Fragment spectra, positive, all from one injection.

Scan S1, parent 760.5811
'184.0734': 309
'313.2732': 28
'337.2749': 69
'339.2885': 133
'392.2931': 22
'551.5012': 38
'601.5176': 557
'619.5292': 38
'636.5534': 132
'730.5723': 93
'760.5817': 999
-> phosphatidylcholine; PC 34:1; C42H82NO8P; [M+H]+. Sum composition; the individual chains are not resolved. Retention time: 472 s.
Assigned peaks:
  184.0734 = C5H15NO4P+
  313.2732 = C19H37O3+
  337.2749 = C21H37O3+
  339.2885 = C21H39O3+
  551.5012 = C35H67O4+
  601.5176 = C39H69O4+
  619.5292 = C39H71O5+
  730.5723 = C41H81NO7P+ (loss of CH2O)
  760.5817 = precursor

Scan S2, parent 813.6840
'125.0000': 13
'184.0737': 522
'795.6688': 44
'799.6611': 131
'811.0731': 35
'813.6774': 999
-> SM 42:2;O2, C47H93N2O6P, [M+H]+; sphingomyelin by its class-specific fragments. Sum composition; the individual chains are not resolved. Retention time: 473 s.
Assigned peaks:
  184.0737 = C5H15NO4P+
  795.6688 = C47H92N2O5P+ (loss of H2O)
  799.6611 = C46H92N2O6P+ (loss of CH2)
  813.6774 = precursor

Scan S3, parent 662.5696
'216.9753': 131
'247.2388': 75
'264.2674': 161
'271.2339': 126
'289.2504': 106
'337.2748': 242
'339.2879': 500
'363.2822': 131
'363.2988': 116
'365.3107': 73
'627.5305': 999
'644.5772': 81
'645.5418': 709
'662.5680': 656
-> Ion C41H76NO5+, likely [M+NH4]+ of C41H72O5; structure open. Likely class: Glycerolipids. Confidence 0.94. Retention time: 475 s.
Assigned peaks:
  264.2674 = C18H34N+
  289.2504 = C20H33O+
  337.2748 = C21H37O3+
  339.2879 = C21H39O3+
  627.5305 = C41H71O4+ (loss of H2O + NH3)
  645.5418 = C41H73O5+ (loss of NH3)
  662.5680 = precursor

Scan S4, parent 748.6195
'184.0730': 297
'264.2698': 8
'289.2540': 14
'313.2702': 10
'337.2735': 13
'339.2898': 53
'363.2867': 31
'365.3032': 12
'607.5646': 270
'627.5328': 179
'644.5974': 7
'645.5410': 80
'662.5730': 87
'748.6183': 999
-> [M+H]+ of PC O-34:0, C42H86NO7P (rule-based lipid annotation). Sum composition; the individual chains are not resolved. Retention time: 475 s.
Assigned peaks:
  184.0730 = C5H15NO4P+
  289.2540 = C20H33O+
  337.2735 = C21H37O3+
  339.2898 = C21H39O3+
  363.2867 = C23H39O3+
  365.3032 = C23H41O3+
  607.5646 = C39H75O4+
  645.5410 = C41H74O3P+
  748.6183 = precursor

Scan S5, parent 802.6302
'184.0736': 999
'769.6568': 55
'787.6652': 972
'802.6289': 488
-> Fragments are those of a phosphatidylcholine. Mass fits PC 37:1, C45H88NO8P, as [M+H]+. Only the total of carbons and double bonds is known. Retention time: 476 s.
Assigned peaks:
  184.0736 = C5H15NO4P+
  802.6289 = precursor

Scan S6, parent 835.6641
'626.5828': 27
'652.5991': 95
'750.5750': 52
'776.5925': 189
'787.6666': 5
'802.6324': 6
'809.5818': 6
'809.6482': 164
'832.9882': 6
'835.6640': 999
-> Ion C47H93N2NaO6P+, likely [M+Na]+ of C47H93N2O6P; structure open. Confidence 0.96. Retention time: 477 s.
Assigned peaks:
  750.5750 = C42H82NNaO6P+ (loss of C5H11N)
  776.5925 = C44H84NNaO6P+ (loss of C3H9N)
  835.6640 = precursor

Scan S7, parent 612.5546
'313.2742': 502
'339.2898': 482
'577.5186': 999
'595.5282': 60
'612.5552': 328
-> Level 3: DG 16:0_18:1 | C37H70O5 | [M+NH4]+. Retention time: 478 s.
Assigned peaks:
  313.2742 = C19H37O3+
  339.2898 = C21H39O3+
  577.5186 = C37H69O4+ (loss of H2O + NH3)
  595.5282 = C37H71O5+ (loss of NH3)
  612.5552 = precursor

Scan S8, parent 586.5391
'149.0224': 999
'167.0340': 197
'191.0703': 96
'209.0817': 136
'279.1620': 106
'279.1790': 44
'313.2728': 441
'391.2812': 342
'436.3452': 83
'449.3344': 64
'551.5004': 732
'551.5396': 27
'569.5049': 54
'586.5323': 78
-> [M+NH4]+ of DG 16:0_16:0, C35H68O5 (rule-based lipid annotation). The spectrum gives chain length, not branching or attachment site. Retention time: 483 s.
Assigned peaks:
  313.2728 = C19H37O3+
  551.5004 = C35H67O4+ (loss of H2O + NH3)

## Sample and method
Run type: pooled QC
Study: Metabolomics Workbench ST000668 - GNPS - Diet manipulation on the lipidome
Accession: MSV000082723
